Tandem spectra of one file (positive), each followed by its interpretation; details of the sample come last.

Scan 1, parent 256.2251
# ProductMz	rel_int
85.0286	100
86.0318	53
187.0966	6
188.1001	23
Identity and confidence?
No annotation. tR 1.4 min.

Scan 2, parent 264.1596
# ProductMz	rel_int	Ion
83.0495	1	C5H7O+
84.0446	5	C4H6NO+
85.0287	1	C4H5O2+
86.0601	1	C4H8NO+
98.0604	1	C5H8NO+
104.0713	1	C4H10NO2+
110.0602	2	C6H8NO+
111.0441	2	C6H7O2+
114.0554	1	C5H8NO2+
126.0551	8	C6H8NO2+
127.0396	1	C6H7O3+
128.0707	3	C6H10NO2+
137.0239	1	C7H5O3+
138.0555	2	C7H8NO2+
140.0713	1	C7H10NO2+
141.0554	1	C7H9O3+
142.0870	1	C7H12NO2+
144.0657	4	C6H10NO3+
146.0817	1	C6H12NO3+
154.0500	1	C7H8NO3+
169.0503	1
170.0811	1	C8H12NO3+
196.0602	1
196.0976	1	C10H14NO3+
200.1082	1	C13H14NO+
204.1036	1
214.0722	1
214.1069	2
218.1179	2	C13H16NO2+
229.0007	1
229.0705	1
232.1177	3
236.1294	1
246.1127	4
246.1516	1
264.1607	100	precursor
What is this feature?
The ion is C15H22NO3+. tR 1.4 min.

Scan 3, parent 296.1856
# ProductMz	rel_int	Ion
85.0286	2	C4H5O2+
87.0442	3	C4H7O2+
95.0492	2	C6H7O+
97.0286	4	C5H5O2+
99.0443	1	C5H7O2+
100.0758	5	C5H10NO+
109.0288	1	C6H5O2+
111.0441	2	C6H7O2+
113.0597	2	C6H9O2+
115.0393	2	C5H7O3+
124.1119	1	C8H14N+
127.0393	3	C6H7O3+
139.0390	2	C7H7O3+
141.0546	1	C7H9O3+
151.0757	1	C9H11O2+
161.0961	1	C11H13O+
192.1019	1	C11H14NO2+
194.1033	1
204.1020	1
229.0714	1
232.0976	1
233.1176	2	C14H17O3+
236.1650	1	C14H22NO2+
250.1061	2
251.1038	1
260.0911	1
261.1158	1
261.1488	1	C16H21O3+
264.0872	2
278.0685	1
278.1039	5
278.1409	3
278.1765	2	C16H24NO3+
279.0959	2
279.1306	3
296.1862	100	precursor
Identity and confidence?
The ion is C16H26NO4+. tR 1.5 min.

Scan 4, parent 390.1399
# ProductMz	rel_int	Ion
100.0758	53
109.0651	17	C7H9O+
111.0443	16	C6H7O2+
152.0709	26	C8H10NO2+
153.0556	40	C8H9O3+
159.0810	16	C11H11O+
173.0965	19	C12H13O+
175.0756	19	C11H11O2+
189.0916	17	C12H13O2+
201.0913	22	C13H13O2+
203.0704	21	C12H11O3+
205.0862	20	C12H13O3+
217.0867	17	C13H13O3+
219.1023	20	C13H15O3+
231.0659	18	C13H11O4+
239.1033	20
245.0814	28	C14H13O4+
247.0968	26	C14H15O4+
263.0919	42	C14H15O5+
273.0763	26	C15H13O5+
273.1112	16
291.0867	66	C15H15O6+
299.1240	85
309.0616	19	C14H13O8+
309.0974	67	C15H17O7+
319.0821	39	C16H15O7+
319.1186	21
327.0718	15	C14H15O9+
327.1081	45	C15H19O8+
337.0919	80	C16H17O8+
337.1288	38
340.1506	17
355.0658	19
355.1033	100	C16H19O9+
355.1407	21
373.1120	38	C16H21O10+
What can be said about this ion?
The ion is C16H24NO10+. tR 1.5 min.

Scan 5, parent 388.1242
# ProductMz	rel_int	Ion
85.0287	15	C4H5O2+
97.0285	19	C5H5O2+
99.0442	14	C5H7O2+
100.0757	24
127.0390	18	C6H7O3+
149.0595	15	C9H9O2+
161.0963	14	C11H13O+
173.0961	17	C12H13O+
189.0913	19	C12H13O2+
201.0912	21	C13H13O2+
205.0858	16	C12H13O3+
217.0859	21	C13H13O3+
219.1025	16	C13H15O3+
227.1072	16	C15H15O2+
243.1023	15	C15H15O3+
245.0811	18	C14H13O4+
247.0967	18	C14H15O4+
261.0759	29	C14H13O5+
261.1125	20	C15H17O4+
263.0921	15	C14H15O5+
271.0959	16
279.0867	21	C14H15O6+
289.0716	30	C15H13O6+
289.1076	50
307.0819	61	C15H15O7+
307.1177	34
317.0657	23	C16H13O7+
317.1029	32
325.0922	40	C15H17O8+
325.1296	19
335.0768	60	C16H15O8+
335.1135	59
353.0873	100	C16H17O9+
353.1243	57
371.0932	58
371.1341	17
Best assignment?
The ion is C16H22NO10+. tR 1.4 min.

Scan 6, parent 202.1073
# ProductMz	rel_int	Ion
75.0444	14	C3H7O2+
82.0654	19	C5H8N+
83.0495	53	C5H7O+
84.0446	98	C4H6NO+
86.0602	15	C4H8NO+
96.0446	10	C5H6NO+
96.0809	18	C6H10N+
97.0649	33	C6H9O+
98.0601	43	C5H8NO+
99.0442	84	C5H7O2+
100.0758	43	C5H10NO+
101.0789	25
102.0813	13
103.0834	14
110.0602	48	C6H8NO+
111.0442	69	C6H7O2+
112.0756	15	C6H10NO+
114.0549	14	C5H8NO2+
114.0914	13	C6H12NO+
124.0758	36	C7H10NO+
125.0598	70	C7H9O2+
126.0551	75	C6H8NO2+
128.0707	100	C6H10NO2+
140.0707	32	C7H10NO2+
142.0502	24	C6H8NO3+
142.0864	98	C7H12NO2+
143.0706	25	C7H11O3+
152.0706	33	C8H10NO2+
156.0659	13	C7H10NO3+
166.0863	23	C9H12NO2+
167.1072	11
170.0814	55	C8H12NO3+
170.1172	13
184.0603	10
184.0968	27	C9H14NO3+
202.1071	73	precursor
What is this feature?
The ion is C9H16NO4+. tR 1.4 min.

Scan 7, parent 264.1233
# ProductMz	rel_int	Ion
83.0492	3	C5H7O+
84.0446	12	C4H6NO+
85.0286	3	C4H5O2+
86.0601	3	C4H8NO+
98.0602	2	C5H8NO+
109.0282	3	C6H5O2+
110.0601	4	C6H8NO+
111.0443	4	C6H7O2+
112.0758	2	C6H10NO+
126.0551	24	C6H8NO2+
127.0391	3	C6H7O3+
128.0707	9	C6H10NO2+
137.0239	3	C7H5O3+
138.0548	3	C7H8NO2+
140.0706	4	C7H10NO2+
142.0866	4	C7H12NO2+
146.0813	4	C6H12NO3+
152.0707	2	C8H10NO2+
154.0499	3	C7H8NO3+
169.0495	3	C8H9O4+
170.0814	2	C8H12NO3+
182.0817	3	C9H12NO3+
190.0860	2	C11H12NO2+
196.0602	3	C9H10NO4+
196.0971	3	C10H14NO3+
202.1230	2	C13H16NO+
204.1015	3	C12H14NO2+
214.1073	7	C10H16NO4+
218.1171	4	C13H16NO2+
220.1316	3
229.0006	3
229.0710	2
232.1178	11
246.1119	14	C14H16NO3+
246.1530	4
264.1238	100	precursor
What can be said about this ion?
Ion C14H18NO4+, likely [M+H]+ of C14H17NO4; structure open. tR 1.5 min.

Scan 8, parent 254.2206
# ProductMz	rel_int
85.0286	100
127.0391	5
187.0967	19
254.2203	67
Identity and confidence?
Unknown. tR 1.4 min.

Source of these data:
Source given for the study: environmental samples
Instrument: Q Exactive
Study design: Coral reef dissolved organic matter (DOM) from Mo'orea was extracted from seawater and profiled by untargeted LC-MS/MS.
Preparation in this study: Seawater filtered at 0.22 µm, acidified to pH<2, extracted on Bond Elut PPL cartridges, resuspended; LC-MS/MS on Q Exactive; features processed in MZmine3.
Material: seawater DOM (PPL extract)
Setting: coral reef, Mo'orea
Method: Q Exactive LC-MS/MS, PPL extract
Title: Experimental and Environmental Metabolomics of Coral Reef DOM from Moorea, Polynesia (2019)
